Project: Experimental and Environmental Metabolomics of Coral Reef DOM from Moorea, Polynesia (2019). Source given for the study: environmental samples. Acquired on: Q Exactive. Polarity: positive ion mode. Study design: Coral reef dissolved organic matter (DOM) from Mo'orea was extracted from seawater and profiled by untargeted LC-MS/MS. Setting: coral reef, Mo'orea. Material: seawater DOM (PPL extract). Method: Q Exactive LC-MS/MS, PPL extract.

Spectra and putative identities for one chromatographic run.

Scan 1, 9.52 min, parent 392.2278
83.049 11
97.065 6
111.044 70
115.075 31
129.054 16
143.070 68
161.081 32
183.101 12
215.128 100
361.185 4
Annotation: C18H34NO8+; most likely C18H30O8 as [M+NH4]+. No structure assigned. Estimated probability 1.00.
Peak assignments: 361.185 C17H29O8+; 215.128 C11H19O4+; 183.101 C10H15O3+; 161.081 C7H13O4+; 143.070 C7H11O3+; 129.054 C6H9O3+; 115.075 C6H11O2+; 111.044 C6H7O2+; 97.065 C6H9O+; 83.049 C5H7O+
Possible structures for C18H30O8 [M+NH4]+ (probability): COC(=O)CCCCC(=O)OCCCCOC(=O)CCCCC(=O)OC, p=0.27; not listed, p=0.73

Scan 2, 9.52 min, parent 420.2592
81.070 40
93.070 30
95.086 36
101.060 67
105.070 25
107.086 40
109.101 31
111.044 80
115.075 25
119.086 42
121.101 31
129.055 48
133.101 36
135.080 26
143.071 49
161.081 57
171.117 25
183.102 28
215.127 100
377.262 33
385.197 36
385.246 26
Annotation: The ion is C20H38NO8+. Estimated probability 0.97.
Peak assignments: 385.246 C20H35NO6+•; 215.127 C11H19O4+; 183.102 C10H15O3+; 171.117 C13H15+; 161.081 C7H13O4+; 143.071 C7H11O3+; 135.080 C9H11O+; 133.101 C10H13+; 129.055 C6H9O3+; 121.101 C9H13+; 119.086 C9H11+; 115.075 C6H11O2+; 111.044 C6H7O2+; 109.101 C8H13+; 107.086 C8H11+; 105.070 C8H9+; 101.060 C5H9O2+; 95.086 C7H11+; 93.070 C7H9+; 81.070 C6H9+

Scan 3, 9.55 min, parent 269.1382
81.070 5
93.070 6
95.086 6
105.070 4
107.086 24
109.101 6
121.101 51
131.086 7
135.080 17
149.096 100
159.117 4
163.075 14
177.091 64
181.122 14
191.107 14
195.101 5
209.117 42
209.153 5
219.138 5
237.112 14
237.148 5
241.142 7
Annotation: The ion is C14H21O5+. Estimated probability 1.00.
Peak assignments: 237.112 C13H17O4+; 209.117 C12H17O3+; 195.101 C11H15O3+; 191.107 C12H15O2+; 181.122 C11H17O2+; 177.091 C11H13O2+; 163.075 C10H11O2+; 159.117 C12H15+; 149.096 C10H13O+; 135.080 C9H11O+; 131.086 C10H11+; 121.101 C9H13+; 109.101 C8H13+; 107.086 C8H11+; 105.070 C8H9+; 95.086 C7H11+; 93.070 C7H9+; 81.070 C6H9+

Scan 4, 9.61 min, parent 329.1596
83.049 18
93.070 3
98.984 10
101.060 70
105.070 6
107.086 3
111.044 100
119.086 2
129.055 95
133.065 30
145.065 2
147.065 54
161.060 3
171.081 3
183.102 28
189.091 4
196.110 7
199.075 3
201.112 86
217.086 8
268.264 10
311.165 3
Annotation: The ion is C16H25O7+. Estimated probability 0.99.
Peak assignments: 217.086 C13H13O3+; 201.112 C10H17O4+; 183.102 C10H15O3+; 147.065 C6H11O4+; 133.065 C9H9O+; 129.055 C6H9O3+; 111.044 C6H7O2+; 105.070 C8H9+; 101.060 C5H9O2+; 83.049 C5H7O+
Possible structures for C16H26O8 [M+H-H2O]+ (probability): 6-[4-(5-carboxypentanoyloxy)butoxy]-6-oxohexanoic acid, O=C(O)CCCCC(=O)OCCCCOC(=O)CCCCC(=O)O, p=0.16; 6-[3-(5-carboxypentanoyloxy)butoxy]-6-oxohexanoic acid, CC(CCOC(=O)CCCCC(=O)O)OC(=O)CCCCC(=O)O, p=0.12; CC(COC(=O)CCCCC(=O)O)COC(=O)CCCCC(=O)O, p=0.12; not listed, p=0.60

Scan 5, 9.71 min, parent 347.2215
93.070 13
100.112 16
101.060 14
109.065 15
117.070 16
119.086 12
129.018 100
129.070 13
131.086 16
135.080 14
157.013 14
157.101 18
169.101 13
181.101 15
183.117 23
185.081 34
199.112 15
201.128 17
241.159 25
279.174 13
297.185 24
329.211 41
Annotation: The ion is C21H31O4+. Estimated probability 1.00.
Peak assignments: 329.211 C21H29O3+; 297.185 C20H25O2+; 279.174 C20H23O+; 241.159 C17H21O+; 201.128 C14H17O+; 199.112 C14H15O+; 185.081 C9H13O4+; 183.117 C14H15+; 181.101 C14H13+; 169.101 C13H13+; 157.101 C12H13+; 135.080 C9H11O+; 131.086 C10H11+; 129.070 C10H9+; 129.018 C5H5O4+; 119.086 C9H11+; 117.070 C9H9+; 109.065 C7H9O+; 101.060 C5H9O2+; 93.070 C7H9+

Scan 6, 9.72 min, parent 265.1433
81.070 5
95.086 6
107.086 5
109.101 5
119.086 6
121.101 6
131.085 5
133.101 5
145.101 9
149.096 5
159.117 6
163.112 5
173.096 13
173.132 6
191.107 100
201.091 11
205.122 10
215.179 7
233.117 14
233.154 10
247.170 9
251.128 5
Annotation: The ion is C15H21O4+. Estimated probability 1.00.
Peak assignments: 251.128 C14H19O4+; 233.117 C14H17O3+; 205.122 C13H17O2+; 201.091 C13H13O2+; 191.107 C12H15O2+; 173.132 C13H17+; 173.096 C12H13O+; 163.112 C11H15O+; 159.117 C12H15+; 149.096 C10H13O+; 145.101 C11H13+; 133.101 C10H13+; 131.085 C10H11+; 121.101 C9H13+; 119.086 C9H11+; 109.101 C8H13+; 107.086 C8H11+; 95.086 C7H11+; 81.070 C6H9+

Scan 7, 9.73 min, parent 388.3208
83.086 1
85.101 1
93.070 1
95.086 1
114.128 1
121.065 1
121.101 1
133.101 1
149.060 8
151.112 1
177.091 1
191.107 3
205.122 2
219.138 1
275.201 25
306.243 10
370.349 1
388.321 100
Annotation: The ion is C25H42NO2+. Estimated probability 0.99.
Peak assignments: 388.321 precursor; 306.243 C19H32NO2+; 275.201 C18H27O2+; 219.138 C14H19O2+; 205.122 C13H17O2+; 191.107 C12H15O2+; 149.060 C9H9O2+; 133.101 C10H13+; 114.128 C7H16N+; 85.101 C6H13+

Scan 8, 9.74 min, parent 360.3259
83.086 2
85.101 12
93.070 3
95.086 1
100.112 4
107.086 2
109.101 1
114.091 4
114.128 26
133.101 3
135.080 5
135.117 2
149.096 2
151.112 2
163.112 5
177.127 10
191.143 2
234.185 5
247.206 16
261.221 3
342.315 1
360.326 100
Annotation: C24H42NO+; most likely C24H41NO as [M+H]+. No structure assigned. Estimated probability 0.72.
Peak assignments: 360.326 precursor; 342.315 C24H40N+; 261.221 C18H29O+; 247.206 C17H27O+; 234.185 C15H24NO+; 191.143 C13H19O+; 177.127 C12H17O+; 163.112 C11H15O+; 151.112 C10H15O+; 149.096 C10H13O+; 135.117 C10H15+; 135.080 C9H11O+; 133.101 C10H13+; 114.128 C7H16N+; 114.091 C6H12NO+; 109.101 C8H13+; 107.086 C8H11+; 100.112 C6H14N+; 95.086 C7H11+; 93.070 C7H9+; 85.101 C6H13+; 83.086 C6H11+

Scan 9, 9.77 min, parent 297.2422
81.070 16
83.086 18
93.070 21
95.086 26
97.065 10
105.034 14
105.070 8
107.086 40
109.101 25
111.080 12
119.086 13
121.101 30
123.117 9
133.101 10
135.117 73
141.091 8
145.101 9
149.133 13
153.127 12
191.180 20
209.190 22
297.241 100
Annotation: The ion is C18H33O3+. Estimated probability 1.00.
Peak assignments: 297.241 precursor; 209.190 C14H25O+; 191.180 C14H23+; 153.127 C10H17O+; 149.133 C11H17+; 145.101 C11H13+; 141.091 C8H13O2+; 135.117 C10H15+; 133.101 C10H13+; 123.117 C9H15+; 121.101 C9H13+; 119.086 C9H11+; 111.080 C7H11O+; 109.101 C8H13+; 107.086 C8H11+; 105.070 C8H9+; 105.034 C7H5O+; 97.065 C6H9O+; 95.086 C7H11+; 93.070 C7H9+; 83.086 C6H11+; 81.070 C6H9+

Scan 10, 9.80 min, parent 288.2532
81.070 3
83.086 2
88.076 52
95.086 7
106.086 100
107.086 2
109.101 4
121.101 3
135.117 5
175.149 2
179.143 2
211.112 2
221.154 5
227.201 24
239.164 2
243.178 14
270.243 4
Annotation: [M+H]+ of C16H33NO3. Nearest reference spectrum Lauryl diethanolamide, C(CO)N(CCO)C(=O)CCCCCCCCCCC; the fit is partial, so an isomer is as likely. Chain, branch and double-bond positions are not determined.
Peak assignments: 270.243 C16H32NO2+; 227.201 C14H27O2+; 109.101 C8H13+; 106.086 C4H12NO2+; 95.086 C7H11+; 88.076 C4H10NO+; 83.086 C6H11+; 81.070 C6H9+

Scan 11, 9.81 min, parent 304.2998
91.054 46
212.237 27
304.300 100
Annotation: [M]+ of C21H38N: Benzododecinium, CCCCCCCCCCCC[N+](C)(C)Cc1ccccc1, or an isomer much like it. Class: Benzene and substituted derivatives. Estimated probability 0.97.
Peak assignments: 304.300 precursor; 212.237 C14H30N+; 91.054 C7H7+
Possible structures for C21H38N [M]+ (probability): Benzododecinium, CCCCCCCCCCCC[N+](C)(C)Cc1ccccc1, p=0.97; not listed, p=0.03

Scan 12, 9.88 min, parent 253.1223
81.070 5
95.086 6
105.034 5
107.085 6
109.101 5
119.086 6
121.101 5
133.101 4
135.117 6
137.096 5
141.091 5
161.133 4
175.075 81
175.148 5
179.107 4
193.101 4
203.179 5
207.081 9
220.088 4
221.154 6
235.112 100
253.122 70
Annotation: C17H17O2+; most likely C17H16O2 as [M+H]+. No structure assigned. Estimated probability 0.94.
Peak assignments: 253.122 precursor; 235.112 C17H15O+; 207.081 C15H11O+; 175.075 C11H11O2+; 137.096 C9H13O+; 133.101 C10H13+; 121.101 C9H13+; 119.086 C9H11+; 107.085 C8H11+; 105.034 C7H5O+; 95.086 C7H11+; 81.070 C6H9+

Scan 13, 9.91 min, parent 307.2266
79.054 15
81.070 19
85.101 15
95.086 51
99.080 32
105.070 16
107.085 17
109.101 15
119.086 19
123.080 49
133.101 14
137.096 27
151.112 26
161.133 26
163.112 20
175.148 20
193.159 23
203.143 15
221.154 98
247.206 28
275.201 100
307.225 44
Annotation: The ion is C19H31O3+. Estimated probability 1.00.
Peak assignments: 307.225 precursor; 275.201 C18H27O2+; 247.206 C17H27O+; 221.154 C14H21O2+; 203.143 C14H19O+; 193.159 C13H21O+; 175.148 C13H19+; 163.112 C11H15O+; 161.133 C12H17+; 151.112 C10H15O+; 137.096 C9H13O+; 133.101 C10H13+; 123.080 C8H11O+; 119.086 C9H11+; 109.101 C8H13+; 107.085 C8H11+; 105.070 C8H9+; 99.080 C6H11O+; 95.086 C7H11+; 85.101 C6H13+; 81.070 C6H9+; 79.054 C6H7+

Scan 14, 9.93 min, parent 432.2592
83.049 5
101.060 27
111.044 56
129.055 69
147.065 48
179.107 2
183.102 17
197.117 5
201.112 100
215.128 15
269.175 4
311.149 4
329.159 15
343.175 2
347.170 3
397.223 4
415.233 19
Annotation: C21H38NO8+; most likely C21H34O8 as [M+NH4]+. No structure assigned. Estimated probability 0.99.
Peak assignments: 415.233 C21H35O8+; 329.159 C16H25O7+; 269.175 C15H25O4+; 215.128 C11H19O4+; 201.112 C10H17O4+; 197.117 C11H17O3+; 183.102 C10H15O3+; 147.065 C6H11O4+; 129.055 C6H9O3+; 111.044 C6H7O2+; 101.060 C5H9O2+; 83.049 C5H7O+

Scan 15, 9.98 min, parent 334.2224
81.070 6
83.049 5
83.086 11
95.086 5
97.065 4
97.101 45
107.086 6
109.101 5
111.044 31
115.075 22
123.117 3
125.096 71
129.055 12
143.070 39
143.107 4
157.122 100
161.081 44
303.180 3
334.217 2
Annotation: The ion is C16H32NO6+. Class: Fatty Acyls. Estimated probability 1.00.
Peak assignments: 161.081 C7H13O4+; 157.122 C9H17O2+; 143.070 C7H11O3+; 129.055 C6H9O3+; 125.096 C8H13O+; 115.075 C6H11O2+; 111.044 C6H7O2+; 109.101 C8H13+; 107.086 C8H11+; 97.101 C7H13+; 95.086 C7H11+; 83.086 C6H11+; 83.049 C5H7O+; 81.070 C6H9+

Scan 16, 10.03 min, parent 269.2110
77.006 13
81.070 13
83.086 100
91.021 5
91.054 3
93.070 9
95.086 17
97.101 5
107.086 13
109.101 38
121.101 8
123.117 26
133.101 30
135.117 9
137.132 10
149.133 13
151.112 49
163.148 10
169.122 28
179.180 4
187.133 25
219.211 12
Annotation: The ion is C16H29O3+. Estimated probability 0.99.
Peak assignments: 187.133 C10H19O3+; 169.122 C10H17O2+; 163.148 C12H19+; 151.112 C10H15O+; 149.133 C11H17+; 137.132 C10H17+; 135.117 C10H15+; 133.101 C10H13+; 123.117 C9H15+; 121.101 C9H13+; 109.101 C8H13+; 107.086 C8H11+; 97.101 C7H13+; 95.086 C7H11+; 93.070 C7H9+; 83.086 C6H11+; 81.070 C6H9+

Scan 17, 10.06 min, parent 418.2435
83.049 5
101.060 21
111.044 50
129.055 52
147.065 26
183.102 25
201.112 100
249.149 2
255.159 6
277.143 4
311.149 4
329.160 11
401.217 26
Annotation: Tentative: (AA-BD)2 cylic (C20H32O8, [M+NH4]+), C1CCCOC(=O)CCCCC(=O)OCCCCOC(=O)CCCCC(=O)O1, or a close isomer.
Peak assignments: 401.217 C20H33O8+; 255.159 C14H23O4+; 201.112 C10H17O4+; 183.102 C10H15O3+; 147.065 C6H11O4+; 129.055 C6H9O3+; 111.044 C6H7O2+; 101.060 C5H9O2+; 83.049 C5H7O+

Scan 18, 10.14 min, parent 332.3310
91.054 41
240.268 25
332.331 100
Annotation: [M]+ of C23H42N: Benzyl-dimethyl-tetradecylammonium, CCCCCCCCCCCCCC[N+](C)(C)Cc1ccccc1, or an isomer much like it. Estimated probability 0.97.
Peak assignments: 332.331 precursor; 240.268 C16H34N+; 91.054 C7H7+
Possible structures for C23H42N [M]+ (probability): Benzyl-dimethyl-tetradecylammonium, CCCCCCCCCCCCCC[N+](C)(C)Cc1ccccc1, p=0.97; not listed, p=0.03

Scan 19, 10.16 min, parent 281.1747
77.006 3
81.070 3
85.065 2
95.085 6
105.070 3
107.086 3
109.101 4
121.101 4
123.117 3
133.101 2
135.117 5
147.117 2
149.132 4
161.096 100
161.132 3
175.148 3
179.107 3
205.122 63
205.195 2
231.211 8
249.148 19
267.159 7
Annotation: C16H25O4+; most likely C16H24O4 as [M+H]+. No structure assigned. Estimated probability 0.95.
Peak assignments: 267.159 C15H23O4+; 249.148 C15H21O3+; 205.122 C13H17O2+; 161.096 C11H13O+; 135.117 C10H15+; 121.101 C9H13+; 109.101 C8H13+; 95.085 C7H11+

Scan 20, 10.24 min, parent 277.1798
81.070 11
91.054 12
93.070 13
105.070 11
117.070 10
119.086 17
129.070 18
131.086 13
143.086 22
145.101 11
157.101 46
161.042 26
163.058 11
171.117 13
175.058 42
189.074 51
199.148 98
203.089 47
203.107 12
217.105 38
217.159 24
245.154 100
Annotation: The ion is C17H25O3+. Estimated probability 1.00.
Peak assignments: 245.154 C16H21O2+; 217.159 C15H21O+; 203.107 C13H15O2+; 199.148 C15H19+; 171.117 C13H15+; 157.101 C12H13+; 145.101 C11H13+; 143.086 C11H11+; 131.086 C10H11+; 129.070 C10H9+; 119.086 C9H11+; 117.070 C9H9+; 105.070 C8H9+; 93.070 C7H9+; 91.054 C7H7+; 81.070 C6H9+
